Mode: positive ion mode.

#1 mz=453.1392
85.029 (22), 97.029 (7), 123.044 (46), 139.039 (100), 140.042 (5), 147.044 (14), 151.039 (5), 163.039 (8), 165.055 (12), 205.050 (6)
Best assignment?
Level 2: Catechin 3-O-glucose | C21H24O11 | [M+H]+ | OCC1OC(OC2Cc3c(O)cc(O)cc3OC2c2ccc(O)c(O)c2)C(O)C(O)C1O A positional isomer or stereoisomer could give the same spectrum. Compound class: Phenylpropanoids and polyketides > Flavonoids. It comes off at 1.1 min.
Annotated peaks: 85.029: C4H5O2+; 97.029: C5H5O2+; 123.044: C7H7O2+; 139.039: C7H7O3+; 147.044: C9H7O2+; 151.039: C8H7O3+; 163.039: C9H7O3+; 165.055: C9H9O3+; 205.050: C11H9O4+

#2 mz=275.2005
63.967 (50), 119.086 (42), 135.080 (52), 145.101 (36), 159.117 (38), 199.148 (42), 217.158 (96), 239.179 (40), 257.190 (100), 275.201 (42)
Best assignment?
Level 3: C18H26O2 | [M+H]+ | Nandrolone or isomer | CC12CCC3C4CCC(=O)C=C4CCC3C1CCC2O Alternative with the same formula: (5alpha)-Estrane-3,17-dione (CC12CCC3C4CCC(=O)CC4CCC3C1CCC2=O). It comes off at 3.1 min.
Annotated peaks: 119.086: C9H11+; 135.080: C9H11O+; 199.148: C15H19+ (loss of C3H8O2); 239.179: C18H23+ (loss of 2 H2O); 257.190: C18H25O+ (loss of H2O); 275.201: precursor

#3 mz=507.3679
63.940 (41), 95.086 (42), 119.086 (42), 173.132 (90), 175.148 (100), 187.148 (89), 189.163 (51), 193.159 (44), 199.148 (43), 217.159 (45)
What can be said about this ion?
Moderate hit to Gymnemagenin, C12CC=C3C4CC(C)(C)C(O)C(O)C4(CO)C(O)CC3(C)C1(C)CCC1C(C)(CO)C(O)CCC12C; C30H50O6 as [M+H]+. The formula is firmer than the structure. (Lipids and lipid-like molecules > Prenol lipids). It comes off at 3.2 min.
Annotated peaks: 95.086: C7H11+; 119.086: C9H11+; 189.163: C14H21+; 199.148: C15H19+; 217.159: C15H21O+

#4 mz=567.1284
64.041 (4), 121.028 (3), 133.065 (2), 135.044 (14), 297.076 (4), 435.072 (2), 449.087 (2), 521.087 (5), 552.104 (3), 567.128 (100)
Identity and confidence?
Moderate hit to Isoginkgetin, COc1ccc(-c2cc(=O)c3c(O)cc(O)c(-c4cc(-c5cc(=O)c6c(O)cc(O)cc6o5)ccc4OC)c3o2)cc1; C32H22O10 as [M+H]+. The formula is firmer than the structure. Belongs to Flavonoids. It comes off at 4.7 min.
Annotated peaks: 121.028: C7H5O2+; 135.044: C8H7O2+; 297.076: C17H13O5+; 435.072: C23H15O9+; 521.087: C30H17O9+ (loss of C2H6O); 552.104: C31H20O10+•; 567.128: precursor

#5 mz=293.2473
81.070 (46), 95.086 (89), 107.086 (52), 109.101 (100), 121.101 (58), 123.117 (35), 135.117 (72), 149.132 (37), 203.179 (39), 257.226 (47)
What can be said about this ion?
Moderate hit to Androstane-3,17-diol, CC12CCC3C(CCC4CC(O)CCC43C)C1CCC2O; C19H32O2 as [M+H]+. The formula is firmer than the structure. Belongs to Lipids and lipid-like molecules > Steroids and steroid derivatives. It comes off at 4.7 min.
Annotated peaks: 81.070: C6H9+; 95.086: C7H11+; 107.086: C8H11+; 109.101: C8H13+; 257.226: C19H29+ (loss of 2 H2O)

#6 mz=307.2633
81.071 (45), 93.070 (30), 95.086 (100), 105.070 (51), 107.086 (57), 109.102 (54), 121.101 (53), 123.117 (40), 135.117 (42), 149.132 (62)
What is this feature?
Level 3: C20H34O2 | [M+H]+ | FA 20:3 or isomer. Could also be FA 18:3 ethyl ester. Compound class: fatty acid. It comes off at 4.9 min.
Annotated peaks: 81.071: C6H9+; 93.070: C7H9+; 95.086: C7H11+; 105.070: C8H9+; 107.086: C8H11+; 109.102: C8H13+

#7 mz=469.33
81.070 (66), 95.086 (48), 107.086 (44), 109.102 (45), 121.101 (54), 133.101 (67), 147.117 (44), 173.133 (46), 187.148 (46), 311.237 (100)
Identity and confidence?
Level 4: C30H44O4 | [M+H]+. It comes off at 6.4 min.
Annotated peaks: 81.070: C6H9+; 95.086: C7H11+; 107.086: C8H11+; 109.102: C8H13+; 311.237: C22H31O+

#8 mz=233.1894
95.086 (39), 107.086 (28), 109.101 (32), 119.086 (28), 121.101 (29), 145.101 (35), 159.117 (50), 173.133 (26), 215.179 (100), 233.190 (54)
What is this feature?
Level 2: Sclareolide | C16H26O2 | [M+H-H2O]+ | CC12CCC3C(C)(C)CCCC3(C)C1CC(=O)O2. Compound class: Organoheterocyclic compounds > Naphthofurans. It comes off at 6.8 min.
Annotated peaks: 95.086: C7H11+; 107.086: C8H11+; 109.101: C8H13+; 119.086: C9H11+; 215.179: C16H23+ (loss of H2O); 233.190: precursor

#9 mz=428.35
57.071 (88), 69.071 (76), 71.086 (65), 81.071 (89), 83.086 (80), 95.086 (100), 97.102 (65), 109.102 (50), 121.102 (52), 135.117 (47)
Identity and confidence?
Tentative: FA 20:2 amide of tyramine (C28H45NO2, [M+H]+). Class: N-acyl amide. It comes off at 7.0 min.
Annotated peaks: 57.071: C4H9+; 69.071: C5H9+; 71.086: C5H11+; 81.071: C6H9+; 83.086: C6H11+; 95.086: C7H11+; 97.102: C7H13+; 109.102: C8H13+

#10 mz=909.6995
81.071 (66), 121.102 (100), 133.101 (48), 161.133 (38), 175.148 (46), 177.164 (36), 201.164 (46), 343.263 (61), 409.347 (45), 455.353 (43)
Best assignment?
C30H46O3, [2M+H]+: CC(=CCCC(C)C1CCC2(C)C3=CCC4C(C)(C)C(=O)CCC4(C)C3CCC12C)C(=O)O or an isomer (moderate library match). (Prenol lipids). It comes off at 7.8 min.
Annotated peaks: 81.071: C6H9+; 177.164: C13H21+; 409.347: C29H45O+; 455.353: C30H47O3+

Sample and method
Species: Euphorbiaceae
Instrument: Q-Exactive Plus
Preparation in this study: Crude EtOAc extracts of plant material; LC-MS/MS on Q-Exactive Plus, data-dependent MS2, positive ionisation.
Extract: ethyl acetate
Setting: New Caledonia
Material: plant crude extract
Method: Q-Exactive Plus, ddMS2, positive mode
Project: New Caledonian Euphorbiaceae part2
